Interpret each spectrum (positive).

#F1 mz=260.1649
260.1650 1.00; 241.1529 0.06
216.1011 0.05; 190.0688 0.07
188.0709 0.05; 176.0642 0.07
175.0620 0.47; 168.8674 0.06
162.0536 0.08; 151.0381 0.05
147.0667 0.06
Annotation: Ion C16H22NO2+, likely [M+H]+ of C16H21NO2; structure open. Likely class: Quinolines and derivatives. Retention 9.5 min.
Chance of each structure for C16H21NO2 [M+H]+: 2-heptyl-3-hydroxy-4(1H)-Quinolone, CCCCCCCc1nc2ccccc2c(O)c1O (0.41); 2-heptan-2-yl-3-hydroxy-1H-quinolin-4-one, CCCCCC(C)c1[nH]c2ccccc2c(=O)c1O (0.04); none of these (0.55)
Annotated peaks: 162.0536 = C9H8NO2+ (C7H14 lost); 188.0709 = C11H10NO2+ (C5H12 lost); 216.1011 = C13H14NO2+ (C3H8 lost); 260.1650 = C16H22NO2+ precursor

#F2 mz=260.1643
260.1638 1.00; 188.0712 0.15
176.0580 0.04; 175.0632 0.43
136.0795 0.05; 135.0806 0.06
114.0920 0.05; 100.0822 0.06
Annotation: Ion C16H22NO2+, likely [M+H]+ of C16H21NO2; structure open. Likely class: Quinolines and derivatives. Retention 9.3 min.
Chance of each structure for C16H21NO2 [M+H]+: 2-heptyl-3-hydroxy-4(1H)-Quinolone, CCCCCCCc1nc2ccccc2c(O)c1O (0.23); 2-heptan-2-yl-3-hydroxy-1H-quinolin-4-one, CCCCCC(C)c1[nH]c2ccccc2c(=O)c1O (0.06); none of these (0.71)
Annotated peaks: 114.0920 = C6H12NO+; 135.0806 = C9H11O+; 188.0712 = C11H10NO2+ (C5H12 lost); 260.1638 = C16H22NO2+ precursor

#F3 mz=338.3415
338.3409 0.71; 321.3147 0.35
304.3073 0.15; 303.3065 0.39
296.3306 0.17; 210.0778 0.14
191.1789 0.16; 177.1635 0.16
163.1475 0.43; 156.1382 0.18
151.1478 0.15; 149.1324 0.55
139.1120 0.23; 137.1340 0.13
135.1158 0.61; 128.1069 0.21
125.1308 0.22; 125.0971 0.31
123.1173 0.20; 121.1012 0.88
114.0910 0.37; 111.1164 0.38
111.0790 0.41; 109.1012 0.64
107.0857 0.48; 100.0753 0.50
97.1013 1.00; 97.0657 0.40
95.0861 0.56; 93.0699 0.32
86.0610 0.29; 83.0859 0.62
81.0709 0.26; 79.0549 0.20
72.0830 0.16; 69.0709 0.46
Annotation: [M+H]+ of C22H43NO. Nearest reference: FA 22:1 amide; the fit is partial. Compound class: fatty acid amide. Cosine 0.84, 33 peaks. Retention 9.9 min.
Annotated peaks: 69.0709 = C5H9+; 81.0709 = C6H9+; 83.0859 = C6H11+; 86.0610 = C4H8NO+; 93.0699 = C7H9+; 95.0861 = C7H11+; 97.0657 = C6H9O+; 97.1013 = C7H13+; 100.0753 = C5H10NO+; 107.0857 = C8H11+; 109.1012 = C8H13+; 111.0790 = C7H11O+; 111.1164 = C8H15+; 114.0910 = C6H12NO+; 121.1012 = C9H13+; 123.1173 = C9H15+; 125.1308 = C9H17+; 128.1069 = C7H14NO+; 135.1158 = C10H15+; 139.1120 = C9H15O+; 149.1324 = C11H17+; 151.1478 = C11H19+; 156.1382 = C9H18NO+; 163.1475 = C12H19+; 177.1635 = C13H21+; 321.3147 = C22H41O+ (NH3 lost); 338.3409 = C22H44NO+ precursor

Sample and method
Instrument: impact
Medium: LB
Run type: medium control
Time: 72 h
Setting: static 24-well plate, 37 C
Title: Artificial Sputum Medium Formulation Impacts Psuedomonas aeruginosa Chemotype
Keywords: artificial sputum medium, ASM, Biofilm
